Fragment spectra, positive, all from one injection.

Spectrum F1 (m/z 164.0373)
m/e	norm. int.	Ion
58.9953	6	C2H3S+
61.0111	12	C2H5S+
69.0339	7	C4H5O+ loss of CH5NO2S
76.0217	47	C2H6NS+ loss of C3H4O3
84.9597	13
87.0441	10	C4H7O2+ loss of CH3NOS
100.0757	20	C5H10NO+ loss of O2S
105.0004	15	C3H5O2S+ loss of C2H5NO
118.0320	7	C4H8NOS+ loss of CH2O2
119.0162	16	C4H7O2S+ loss of CH3NO
122.0270	100	C3H8NO2S+ loss of C2H2O
123.0440	6
128.0709	6
135.0077	7
136.0757	8
141.0252	9
146.0811	7
147.0473	35
Ion C5H10NO3S+, likely [M+H]+ of C5H9NO3S; structure open. (p = 0.95). Retention 48 s.
Ranked candidates for C5H9NO3S [M+H]+: N-acetyl-l-cysteine, CC(=O)NC(CS)C(=O)O (27%); S-Acetyl-Cysteine, CC(=O)SCC(N)C(=O)O (7%); not listed (66%)

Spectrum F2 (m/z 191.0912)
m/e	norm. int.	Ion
61.0400	11
69.0702	43	C5H9+
75.0265	35
76.0217	17
76.0395	49
81.0700	19	C6H9+
97.0647	20	C6H9O+ loss of C2H6O4
109.0648	37	C7H9O+ loss of CH6O4
111.0439	14	C6H7O2+ loss of C2H8O3
112.0472	11
127.0752	16	C7H11O2+ loss of CH2O2 + H2O
129.0545	16	C6H9O3+ loss of C2H6O2
130.0578	35
137.0596	100	C8H9O2+ loss of 3 H2O
146.0600	21
155.0703	14	C8H11O3+ loss of 2 H2O
172.0969	11
173.0808	11	C8H13O4+ loss of H2O
Ion C8H15O5+, likely [M+H]+ of C8H14O5; structure open. (p = 0.92). Retention 49 s.

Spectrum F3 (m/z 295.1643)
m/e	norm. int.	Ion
85.0284	26	C4H5O2+
100.0756	100	C5H10NO+
169.1335	61	C9H17N2O+
179.0701	12	C10H11O3+
295.1643	25	C15H23N2O4+ precursor
Level 4: C15H22N2O4 | [M+H]+. Retention 49 s.

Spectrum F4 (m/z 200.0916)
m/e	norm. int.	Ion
69.0338	5	C4H5O+
84.0444	8	C4H6NO+
114.0662	6
126.0549	100	C6H8NO2+ loss of C3H6O2
127.0390	8	C6H7O3+ loss of C3H7NO
141.0116	27
153.1385	15
154.0862	15	C8H12NO2+ loss of CH2O2
154.1228	9
156.0640	14
163.0863	8
164.0706	15	C9H10NO2+ loss of 2 H2O
169.0065	8
171.0876	41
181.0724	5
181.0975	7
182.0808	6	C9H12NO3+ loss of H2O
200.0917	6	C9H14NO4+ precursor
Ion formula C9H14NO4+; adduct and structure open. (p = 0.99). Retention 50 s.

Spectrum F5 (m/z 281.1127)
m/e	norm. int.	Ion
70.0290	28	C3H4NO+
74.0239	8	C2H4NO2+
84.0445	6	C4H6NO+
107.0491	7	C7H7O+
120.0807	100	C8H10N+
121.0841	8
129.0656	4	C5H9N2O2+
130.0499	31	C5H8NO3+
132.0656	5	C5H10NO3+
166.0862	35	C9H12NO2+
189.1021	5	C11H13N2O+ loss of C2H4O4
192.1493	4
235.1077	32	C12H15N2O3+ loss of CH2O2
281.1121	9	C13H17N2O5+ precursor
Ion formula C13H17N2O5+; adduct and structure open. (p = 1.00). Retention 52 s.

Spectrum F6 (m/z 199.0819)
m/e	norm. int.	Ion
74.0966	6
93.0699	8
95.0855	10
114.0662	7	C4H8N3O+ loss of C3H3NO2
121.0283	10
121.0759	9
123.0337	9
126.0548	28	C6H8NO2+ loss of CH3N3O
135.0802	10
135.0913	7
152.0817	9
153.0476	7
153.1385	35
156.0641	28	C5H8N4O2+•
163.0866	19
171.0876	100	C6H11N4O2+ loss of CO
181.0722	11	C7H9N4O2+ loss of H2O
181.0975	17
Ion C7H11N4O3+, likely [M+H]+ of C7H10N4O3; structure open. (p = 0.95). Retention 53 s.

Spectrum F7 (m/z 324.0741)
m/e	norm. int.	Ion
70.0653	6
116.0704	7
117.0697	12	C9H9+
123.0440	4	C7H7O2+
131.0491	100	C9H7O+
132.0526	5
145.0647	4	C10H9O+
149.0597	39	C9H9O2+
163.0752	11	C10H11O2+
191.0701	11
203.0009	4	C7H7O5S+
209.0799	15
229.0164	57	C9H9O5S+ loss of C2H9NO3
243.0317	9	C10H11O5S+ loss of CH7NO3
271.0265	5	C11H11O6S+ loss of 2 H2O + NH3
289.0370	45	C11H13O7S+ loss of H2O + NH3
Ion C11H18NO8S+, likely [M+NH4]+ of C11H14O8S; structure open. (p = 0.93). Retention 61 s.
Ranked candidates for C11H14O8S [M+NH4]+: 4-hydroxy-5-(4-hydroxy-3-sulfooxyphenyl)pentanoic acid, O=C(O)CCC(O)Cc1ccc(O)c(OS(=O)(=O)O)c1 (25%); 4-Hydroxy-5-(3',4'-dihydroxyphenyl)-valeric acid 4'-sulfate, O=C(O)CCC(O)Cc1ccc(OS(=O)(=O)O)c(O)c1 (7%); 4-hydroxy-5-(dihydroxyphenyl)-valeric acid-O-sulphate, O=C(CCC(O)Cc1ccc(O)c(O)c1)OS(=O)(=O)O (3%); not listed (65%)

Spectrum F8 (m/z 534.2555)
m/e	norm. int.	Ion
106.0497	6	C3H8NO3+
146.0599	17	C9H8NO+
188.0705	100	C11H10NO2+
189.0743	5
205.0971	30	C11H13N2O2+
Ion formula C25H36N5O8+; adduct and structure open. (p = 0.90). Retention 64 s.

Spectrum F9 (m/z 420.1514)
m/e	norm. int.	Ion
61.0400	57
123.0439	8	C7H7O2+
131.0488	6	C9H7O+
137.0596	8	C8H9O2+
147.0440	7	C9H7O2+
149.0596	74	C9H9O2+
191.0700	29	C11H11O3+
209.0806	100	C11H13O4+
210.0848	7
213.1230	6
Ion C17H26NO11+, likely [M+NH4]+ of C17H22O11; structure open. (p = 0.95). Retention 64 s.
Ranked candidates for C17H22O11 [M+NH4]+: O=C(CCC(O)Cc1ccc(O)c(O)c1)OC1OC(C(=O)O)C(O)C(O)C1O (18%); O=C(CCC(O)Cc1cc(O)cc(O)c1)OC1OC(C(=O)O)C(O)C(O)C1O (4%); not listed (78%)

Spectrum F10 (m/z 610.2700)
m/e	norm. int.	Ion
70.0290	24	C3H4NO+
70.0653	22	C4H8N+
86.0600	9	C4H8NO+
106.0499	13	C3H8NO3+
120.0807	72	C8H10N+
166.0862	54	C9H12NO2+
235.1076	67	C12H15N2O3+
281.1128	100	C13H17N2O5+
282.1171	4
Ion formula C27H40N5O11+; adduct and structure open. (p = 0.92). Retention 69 s.

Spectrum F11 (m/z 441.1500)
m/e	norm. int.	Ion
61.0401	6
70.0655	16	C4H8N+
83.0606	15	C4H7N2+
84.0444	100	C4H6NO+
85.0285	14	C4H5O2+
91.0542	36	C7H7+
114.0661	28
129.0654	41	C5H9N2O2+
130.0498	85	C5H8NO3+
136.0757	86	C8H10NO+
137.0792	6
141.0180	26	C6H5O4+
196.0604	7	C9H10NO4+
213.1235	7	C10H17N2O3+
219.1132	12	C12H15N2O2+
247.1071	33	C13H15N2O3+
287.0870	15	C11H15N2O7+
288.0706	84	C11H14NO8+
Ion C19H25N2O10+, likely [M+H]+ of C19H24N2O10; structure open. Likely class: Carboxylic acids and derivatives. (p = 0.97). Retention 71 s.
Ranked candidates for C19H24N2O10 [M+H]+: NC(=O)CCC(NC(=O)Cc1ccccc1)C(=O)OC1OC(C(=O)O)C(O)C(O)C1O (in silico) (10%); not listed (90%)

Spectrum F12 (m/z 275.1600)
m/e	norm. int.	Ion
61.0400	60
83.0605	11	C4H7N2+
84.0445	30	C4H6NO+
101.0707	16	C4H9N2O+
111.0803	100	C7H11O+
113.0596	19	C6H9O2+
122.0270	25
128.1069	18	C7H14NO+
129.0656	47	C5H9N2O2+
130.0498	70	C5H8NO3+
144.0655	11	C6H10NO3+
147.0763	48	C5H11N2O3+
155.0702	40	C8H11O3+
172.0425	12
215.0226	11
215.0912	28	C10H15O5+ loss of C2H8N2
216.1231	23	C10H18NO4+ loss of C2H5NO
257.1489	21	C12H21N2O4+ loss of H2O
Ion C12H23N2O5+, likely [M+H]+ of C12H22N2O5; structure open. Likely class: Carboxylic acids and derivatives. (p = 0.97). Retention 72 s.
Ranked candidates for C12H22N2O5 [M+H]+: N(2)-(3-hydroxy-3-methylhexanoyl)-glutamine, CCCC(C)(O)CC(=O)NC(CCC(N)=O)C(=O)O (6%); 5-amino-2-(3-hydroxyheptanoylamino)-5-oxopentanoic acid, CCCCC(O)CC(=O)NC(CCC(N)=O)C(=O)O (in silico) (4%); not listed (90%)

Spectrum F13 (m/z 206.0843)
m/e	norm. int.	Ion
61.0110	9	C2H5S+
61.0400	5
69.0338	100	C4H5O+
81.0336	5	C5H5O+
84.9597	8
86.0601	85	C4H8NO+
87.0441	7	C4H7O2+
103.0211	9	C4H7OS+
119.0161	11	C4H7O2S+ loss of C4H9NO
120.0477	78	C4H10NOS+ loss of C4H6O2
132.0443	18
146.0631	15	C6H12NOS+ loss of C2H4O2
147.0473	30	C6H11O2S+ loss of C2H5NO
160.0393	21
163.0025	11
178.0497	29
188.0343	8
188.0731	17	C8H14NO2S+ loss of H2O
Ion C8H16NO3S+, likely [M+H]+ of C8H15NO3S; structure open. (p = 0.80). Retention 85 s.

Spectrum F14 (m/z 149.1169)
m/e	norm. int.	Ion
59.0496	72	C3H7O+ loss of C4H10O2
73.0650	100	C4H9O+ loss of C3H8O2
86.0601	63
90.0369	4
93.0699	7
105.0335	16
108.0441	5
121.0647	6
126.0550	9
132.0443	5
Ion C7H17O3+, likely [M+H]+ of C7H16O3; structure open. Likely class: Organooxygen compounds. (p = 0.97). Retention 85 s.

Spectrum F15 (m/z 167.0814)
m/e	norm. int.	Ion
79.0542	4	C6H7+ loss of C2H4N2O2
80.0496	13	C5H6N+ loss of C3H5NO2
84.9598	5
85.0648	4	C5H9O+ loss of C3H2N2O
93.0700	5	C7H9+ loss of CH2N2O2
107.0854	12
114.0661	4
120.0807	13
121.0282	7	C7H5O2+ loss of CH6N2
121.0760	21	C7H9N2+ loss of CH2O2
121.1008	6
123.0917	22	C7H11N2+ loss of CO2
124.0505	35
139.0865	100	C7H11N2O+ loss of CO
142.0611	16
149.1075	5
167.0805	41	C8H11N2O2+ precursor
Ion C8H11N2O2+, likely [M+H]+ of C8H10N2O2; structure open. (p = 0.96). Retention 94 s.

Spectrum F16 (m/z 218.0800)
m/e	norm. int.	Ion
61.0401	52
69.0703	19
72.0810	25
81.0700	19	C6H9+
93.0701	17	C7H9+
95.0492	31	C6H7O+
104.0341	18	C3H6NO3+
113.0597	24	C6H9O2+
144.0808	26	C10H10N+ loss of C2H2O3
160.0757	60	C10H10NO+ loss of C2H2O2
172.0759	45	C11H10NO+ loss of CH2O2
172.0972	31
176.0707	98	C10H10NO2+ loss of C2H2O
177.9675	19
190.0859	19	C11H12NO2+ loss of CO
200.0715	34	C12H10NO2+ loss of H2O
200.1284	43
218.0812	100	C12H12NO3+ precursor
Ion formula C12H12NO3+; adduct and structure open. (p = 0.97). Retention 114 s.

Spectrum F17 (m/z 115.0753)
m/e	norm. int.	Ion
55.0547	5	C4H7+ loss of C2H4O2
69.0702	100	C5H9+ loss of CH2O2
70.0654	6
73.0286	11	C3H5O2+ loss of C3H6
73.0650	16	C4H9O+ loss of C2H2O
86.0713	10
97.0648	6	C6H9O+ loss of H2O
Ion formula C6H11O2+; adduct and structure open. Likely class: Lactones. May be an in-source fragment. (p = 1.00). Retention 114 s.

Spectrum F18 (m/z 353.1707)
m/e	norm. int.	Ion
60.0812	5	C3H10N+
81.0699	2	C6H9+
85.0284	4	C4H5O2+
95.0854	5	C7H11+
116.0703	3	C5H10NO2+
120.0807	7	C8H10N+
123.0802	3	C8H11O+
141.0907	7	C8H13O2+
144.1020	2	C7H14NO2+
151.0390	51	C8H7O3+
159.1028	4
166.0861	4	C9H12NO2+
175.0780	5
183.0473	4
201.1021	20	C12H13N2O+
219.1130	9	C12H15N2O2+
335.1593	10	C17H23N2O5+ loss of H2O
353.1708	100	C17H25N2O6+ precursor
C17H25N2O6+ fits the precursor and fragments; [M+H]+ of C17H24N2O6. Structure not assigned. Retention 118 s.

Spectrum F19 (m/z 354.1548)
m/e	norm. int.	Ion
58.0656	4	C3H8N+
60.0812	8	C3H10N+
69.0702	7	C5H9+
85.0285	7	C4H5O2+
115.0754	8	C6H11O2+
144.1021	6	C7H14NO2+
151.0390	100	C8H7O3+
152.0426	4
175.0786	19
241.1543	9
336.1472	7
354.1550	45	C17H24NO7+ precursor
Ion formula C17H24NO7+; adduct and structure open. (p = 0.98). Retention 121 s.

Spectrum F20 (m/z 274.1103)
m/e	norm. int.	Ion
76.0217	100	C2H6NS+
77.0057	53	C2H5OS+
79.0543	14	C6H7+
91.0542	27	C7H7+
93.0699	18	C7H9+
107.0491	30	C7H7O+
116.0707	19	C5H10NO2+
117.0698	37	C9H9+
121.0647	19	C8H9O+
133.0646	15	C9H9O+
135.0803	87	C9H11O+
145.0645	29	C10H9O+
162.0912	17	C10H12NO+
163.0754	56	C10H11O2+
180.1022	17	C10H14NO2+ loss of C2H6O2S
181.0858	14	C10H13O3+ loss of C2H7NOS
238.0894	14	C12H16NO2S+ loss of 2 H2O
256.0996	96	C12H18NO3S+ loss of H2O
Tentative composition C12H20NO4S+. (p = 0.76). Retention 122 s.

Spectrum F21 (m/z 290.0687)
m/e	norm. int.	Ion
60.0812	12
83.0857	7	C6H11+
85.0285	100	C4H5O2+
86.0965	76
87.0997	7
101.0233	7	C4H5O3+
111.0805	6	C7H11O+
130.0500	9
130.1226	10
132.1018	35
133.0649	6	C9H9O+
145.0495	9	C6H9O4+
147.0804	6	C10H11O+
158.0448	9	C6H8NO4+
175.0757	7
213.0213	11	C9H9O4S+ loss of C2H7NO2
225.1239	8
273.0426	9	C11H13O6S+ loss of NH3
Tentative composition C11H16NO6S+. (p = 0.63). Retention 128 s.

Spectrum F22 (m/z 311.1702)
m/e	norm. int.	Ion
60.0811	4
73.0286	12	C3H5O2+
85.0284	34	C4H5O2+
89.0597	7	C4H9O2+
99.0440	100	C5H7O2+
117.0546	12	C5H9O3+
130.0499	7
149.0598	8	C9H9O2+
311.1709	5	C13H27O8+ precursor
Ion formula C13H27O8+; adduct and structure open. Another ion of the same compound would help confirm this. (p = 0.94). Retention 129 s.

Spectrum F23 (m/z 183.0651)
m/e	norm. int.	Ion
57.0339	9	C3H5O+
81.0700	9	C6H9+
95.0855	5	C7H11+ loss of C2O4
108.0570	8
109.0648	17	C7H9O+ loss of C2H2O3
113.9637	16
119.0856	5
123.0804	8
124.0519	35	C7H8O2+•
131.9743	8
137.0961	12
138.0917	7
139.0753	100	C8H11O2+ loss of CO2
165.0547	10	C9H9O3+ loss of H2O
165.0909	6
166.0492	6
181.0512	13
183.0649	6	C9H11O4+ precursor
Ion C9H11O4+, likely [M+H]+ of C9H10O4; structure open. (p = 0.99). Retention 131 s.
Ranked candidates for C9H10O4 [M+H]+: Veratric acid, COc1ccc(C(=O)O)cc1OC (49%); not listed (51%)

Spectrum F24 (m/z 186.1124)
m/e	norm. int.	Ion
84.9597	9
86.0965	7	C5H12N+
93.0698	5	C7H9+ loss of C2H7NO3
107.0855	10	C8H11+ loss of CH5NO3
121.1010	5
125.1073	8
126.0913	34	C7H12NO+ loss of C2H4O2
135.0075	5
140.1068	8	C8H14NO+ loss of CH2O2
143.1178	4
149.0962	9
163.0024	6
168.1018	100	C9H14NO2+ loss of H2O
169.1053	4
186.1124	11	C9H16NO3+ precursor
Ion C9H16NO3+, likely [M+H]+ of C9H15NO3; structure open. (p = 0.78). Retention 133 s.

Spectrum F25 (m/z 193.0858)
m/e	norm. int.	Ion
69.0702	6	C5H9+
105.0698	9	C8H9+ loss of C3H4O3
107.0491	14	C7H7O+ loss of C4H6O2
133.0647	100	C9H9O+ loss of C2H4O2
133.1011	13
134.0681	4
146.0600	10
147.0804	14	C10H11O+ loss of CH2O2
175.0756	10	C11H11O2+ loss of H2O
Ion formula C11H13O3+; adduct and structure open. (p = 1.00). Retention 141 s.

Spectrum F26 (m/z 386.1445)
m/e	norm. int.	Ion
89.0233	7	C3H5O3+
89.0596	11	C4H9O2+
107.0490	6	C7H7O+
113.0232	14	C5H5O3+
131.0338	33	C5H7O4+
133.0647	71	C9H9O+
133.0856	6	C6H13O3+
147.0803	10	C10H11O+
175.0752	73	C11H11O2+
193.0858	100	C11H13O3+
194.0893	5
209.0783	6
Ion C17H24NO9+, likely [M+NH4]+ of C17H20O9; structure open. (p = 0.96). Retention 142 s.

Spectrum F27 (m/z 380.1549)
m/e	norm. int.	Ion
79.0545	9	C6H7+
81.0700	17	C6H9+
93.0699	17	C7H9+
95.0855	22	C7H11+
105.0700	10	C8H9+
107.0855	16	C8H11+
110.0713	8
121.1012	14	C9H13+
123.0804	98	C8H11O+
123.1166	10	C9H15+
141.0910	38	C8H13O2+
149.0962	19	C10H13O+
151.0754	71	C9H11O2+
167.1067	29	C10H15O2+
169.0859	71	C9H13O3+
169.1219	15	C10H17O2+
185.1172	17	C10H17O3+
187.0964	100	C9H15O4+
Ion formula C15H26NO10+; adduct and structure open. (p = 0.93). Retention 144 s.

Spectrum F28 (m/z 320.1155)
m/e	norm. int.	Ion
85.0284	15	C4H5O2+
91.0543	17	C7H7+
93.0699	23	C7H9+
107.0855	14	C8H11+
117.0698	28	C9H9+
122.0270	19	C3H8NO2S+
135.0804	100	C9H11O+
144.0444	30	C9H6NO+
145.0647	14	C10H9O+
153.0910	16	C9H13O2+
163.0753	99	C10H11O2+
171.0473	22	C8H11O2S+
181.0858	59	C10H13O3+
199.0965	32	C10H15O4+
223.0965	20	C12H15O4+ loss of CH7NO2S
274.1101	16	C12H20NO4S+ loss of CH2O2
284.0945	26	C13H18NO4S+ loss of 2 H2O
320.1181	29	C13H22NO6S+ precursor
Ion C13H22NO6S+, likely [M+H]+ of C13H21NO6S; structure open. Likely class: Carboxylic acids and derivatives. (p = 0.95). Retention 145 s.

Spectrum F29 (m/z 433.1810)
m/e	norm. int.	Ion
61.0400	52
83.0605	5	C4H7N2+
84.0445	12	C4H6NO+
85.0284	11	C4H5O2+
111.0804	6	C7H11O+
128.1069	10	C7H14NO+
129.0657	7	C5H9N2O2+
130.0499	9	C5H8NO3+
135.1167	13	C10H15+
141.0182	12	C6H5O4+
151.0754	7	C9H11O2+
161.0961	6	C11H13O+
162.1125	19	C7H16NO3+
179.1065	21	C11H15O2+
197.1171	100	C11H17O3+
198.1203	7
236.0957	5
288.0700	7	C11H14NO8+
Formula only (level 4): C18H28N2O10, [M+H]+. Retention 145 s.

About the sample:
Sample origin: Homo sapiens
MS platform: Q Exactive
Preparation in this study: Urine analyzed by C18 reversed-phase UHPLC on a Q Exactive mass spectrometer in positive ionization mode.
Material: urine
Method: C18 RP-UHPLC positive mode, Q Exactive
Clinical group: healthy
Study: SEED Grants - - Urine
Accession: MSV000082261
